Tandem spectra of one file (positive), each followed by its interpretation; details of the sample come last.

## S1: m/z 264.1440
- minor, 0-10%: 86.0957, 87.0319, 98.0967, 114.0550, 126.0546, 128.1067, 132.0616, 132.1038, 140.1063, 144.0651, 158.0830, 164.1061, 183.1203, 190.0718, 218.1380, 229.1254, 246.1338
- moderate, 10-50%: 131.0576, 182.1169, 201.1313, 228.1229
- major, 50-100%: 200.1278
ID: Likely formula C11H21NO6 ([M+H]+, ion C11H22NO6+). Likely class: Carboxylic acids and derivatives. RT 0.4 min.
Ranked candidates for C11H21NO6 [M+H]+: 0.19 CC(C)CC(NCC(=O)C(O)C(O)CO)C(=O)O | 0.16 CC(C)CC(NCC1(O)OCC(O)C1O)C(=O)O (in silico) | 0.65 other
Peaks: 246.1338: C11H20NO5+ | 228.1229: C11H18NO4+ | 200.1278: C10H18NO3+ | 182.1169: C10H16NO2+ | 144.0651: C6H10NO3+ | 128.1067: C7H14NO+ | 126.0546: C6H8NO2+

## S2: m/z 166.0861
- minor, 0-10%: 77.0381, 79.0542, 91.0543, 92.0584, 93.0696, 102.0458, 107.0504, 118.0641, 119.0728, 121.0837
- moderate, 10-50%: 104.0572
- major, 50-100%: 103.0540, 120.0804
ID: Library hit: Phenylalanine; C9H11NO2; [M+H]+; NC(Cc1ccccc1)C(=O)O. Regioisomers cannot be ruled out by MS2. (Carboxylic acids and derivatives). RT 0.4 min.
Peaks: 120.0804: C8H10N+ phenylalanine immonium | 103.0540: C8H7+ | 93.0696: C7H9+ from *Cc1ccccc1 | 91.0543: C7H7+ benzyl/tropylium | 79.0542: C6H7+ from *c1ccccc1

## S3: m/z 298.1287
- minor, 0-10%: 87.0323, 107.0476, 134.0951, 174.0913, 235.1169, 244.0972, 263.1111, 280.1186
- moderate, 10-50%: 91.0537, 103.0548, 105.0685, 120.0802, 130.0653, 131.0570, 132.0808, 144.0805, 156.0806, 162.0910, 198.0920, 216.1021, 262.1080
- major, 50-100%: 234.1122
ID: Likely formula C14H19NO6 ([M+H]+, ion C14H20NO6+). Likely class: Carboxylic acids and derivatives. RT 0.5 min.
Ranked candidates for C14H19NO6 [M+H]+: 0.28 O=C(O)C(Cc1ccccc1)NCC1(O)OCC(O)C1O | 0.05 O=CC(NC(Cc1ccccc1)C(=O)O)C(O)C(O)CO (in silico) | 0.03 O=C(O)C(Cc1ccccc1)N=CC(O)C(O)C(O)CO (in silico) | 0.64 other
Peaks: 280.1186: C14H18NO5+ | 262.1080: C14H16NO4+ | 244.0972: C14H14NO3+ | 234.1122: C13H16NO3+ | 216.1021: C13H14NO2+ | 198.0920: C13H12NO+ | 174.0913: C11H12NO+ | 162.0910: C10H12NO+ | 156.0806: C11H10N+ | 144.0805: C10H10N+ | 132.0808: C9H10N+ | 130.0653: C9H8N+ | 120.0802: C8H10N+ | 103.0548: C8H7+ | 91.0537: C7H7+

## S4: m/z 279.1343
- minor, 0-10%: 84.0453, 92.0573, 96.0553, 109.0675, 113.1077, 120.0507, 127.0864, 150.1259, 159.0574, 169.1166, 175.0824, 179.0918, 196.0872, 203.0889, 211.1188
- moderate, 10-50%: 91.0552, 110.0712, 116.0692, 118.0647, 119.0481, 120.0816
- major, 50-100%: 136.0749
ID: Likely formula C14H18N2O4 ([M+H]+, ion C14H19N2O4+). Likely class: Carboxylic acids and derivatives. RT 0.6 min.
Peaks: 136.0749: C8H10NO+ | 127.0864: C6H11N2O+ | 120.0816: C8H10N+ | 119.0481: C8H7O+ | 118.0647: C8H8N+

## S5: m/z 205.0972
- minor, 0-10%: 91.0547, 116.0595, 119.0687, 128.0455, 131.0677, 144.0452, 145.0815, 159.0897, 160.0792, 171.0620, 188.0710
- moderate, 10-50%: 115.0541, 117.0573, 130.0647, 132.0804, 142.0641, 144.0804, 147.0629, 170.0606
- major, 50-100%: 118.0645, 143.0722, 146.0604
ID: Tryptophan, C11H12N2O2, [M+H]+, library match (level 2). SMILES NC(Cc1c[nH]c2ccccc12)C(=O)O. Compound class: Organoheterocyclic compounds / Indoles and derivatives. RT 0.8 min.
Peaks: 188.0710: C11H10NO2+ | 170.0606: C11H8NO+ | 146.0604: C9H8NO+ | 144.0804: C10H10N+ | 143.0722: C10H9N+• | 142.0641: C10H8N+ | 132.0804: C9H10N+ from *Cc1c[nH]c2ccccc12 | 130.0647: C9H8N+ indolylmethyl (quinolinium) | 118.0645: C8H8N+ from *c1c[nH]c2ccccc12 | 117.0573: C8H7N+• | 115.0541: C9H7+ | 91.0547: C7H7+

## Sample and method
Species: Mus musculus
MS platform: impact
Method: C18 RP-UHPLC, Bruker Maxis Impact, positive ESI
Extract: methanol-water (1:1)
Material: caecum tissue
Health: healthy
Study: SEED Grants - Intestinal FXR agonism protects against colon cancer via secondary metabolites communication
